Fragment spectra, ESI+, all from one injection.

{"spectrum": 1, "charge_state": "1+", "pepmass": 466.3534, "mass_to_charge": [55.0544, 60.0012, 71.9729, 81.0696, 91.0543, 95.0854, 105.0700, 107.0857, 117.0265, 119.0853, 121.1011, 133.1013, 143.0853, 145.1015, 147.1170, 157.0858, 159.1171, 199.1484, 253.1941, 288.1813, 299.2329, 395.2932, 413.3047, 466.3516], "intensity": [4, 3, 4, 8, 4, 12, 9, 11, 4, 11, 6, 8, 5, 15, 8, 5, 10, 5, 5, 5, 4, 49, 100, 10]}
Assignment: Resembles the [M+NH4]+ spectrum of trihydroxycholestanoic acid (CC(CCCC(C)C1CCC2C3C(O)CC4CC(O)CCC4(C)C3CC(O)C12C)C(=O)O, m/z 468.3684); the precursor differs by -H2. Formula C27H44O5, [M+NH4]+. The link is tentative. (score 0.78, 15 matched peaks). It comes off at 420 s.
Peak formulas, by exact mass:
- m/z 81.0696 C6H9+
- m/z 91.0543 C7H7+
- m/z 95.0854 C7H11+
- m/z 105.0700 C8H9+
- m/z 107.0857 C8H11+
- m/z 119.0853 C9H11+
- m/z 121.1011 C9H13+
- m/z 133.1013 C10H13+
- m/z 143.0853 C11H11+
- m/z 145.1015 C11H13+
- m/z 147.1170 C11H15+
- m/z 159.1171 C12H15+
- m/z 199.1484 C15H19+
- m/z 253.1941 C19H25+
- m/z 395.2932 C27H39O2+ (H9NO3 lost)
- m/z 413.3047 C27H41O3+ (2 H2O + NH3 lost)
- m/z 466.3516 C27H48NO5+ precursor

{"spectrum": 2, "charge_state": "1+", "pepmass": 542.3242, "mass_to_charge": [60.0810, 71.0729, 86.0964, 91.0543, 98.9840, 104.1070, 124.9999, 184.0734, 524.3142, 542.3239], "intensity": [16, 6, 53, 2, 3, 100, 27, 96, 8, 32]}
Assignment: Level 3: LPC 20:5 | C28H48NO7P | [M+H]+. It comes off at 421 s.
Peak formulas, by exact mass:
- m/z 60.0810 C3H10N+
- m/z 86.0964 C5H12N+
- m/z 104.1070 C5H14NO+
- m/z 124.9999 C2H6O4P+
- m/z 184.0734 C5H15NO4P+
- m/z 524.3142 C28H47NO6P+ (H2O lost)
- m/z 542.3239 C28H49NO7P+ precursor

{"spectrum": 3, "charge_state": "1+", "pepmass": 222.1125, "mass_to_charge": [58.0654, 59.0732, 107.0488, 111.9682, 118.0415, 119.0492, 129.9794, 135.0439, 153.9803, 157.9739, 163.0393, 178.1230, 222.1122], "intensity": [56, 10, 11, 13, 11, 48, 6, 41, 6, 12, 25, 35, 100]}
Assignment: Composition C12H16NO3+; not identified further. (p = 1.00). It comes off at 423 s.
Peak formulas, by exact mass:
- m/z 58.0654 C3H8N+
- m/z 107.0488 C7H7O+
- m/z 118.0415 C8H6O+•
- m/z 119.0492 C8H7O+
- m/z 135.0439 C8H7O2+ (C4H9NO lost)
- m/z 163.0393 C9H7O3+ (C3H9N lost)
- m/z 178.1230 C11H16NO+ (CO2 lost)
- m/z 222.1122 C12H16NO3+ precursor

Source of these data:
Sample origin: Mus musculus
Instrument: Q Exactive
Sample: extract: 70% methanol; material: liver
Title: BAAT knockout mouse metabolome
Keywords: Mouse, bile acid, BAAT
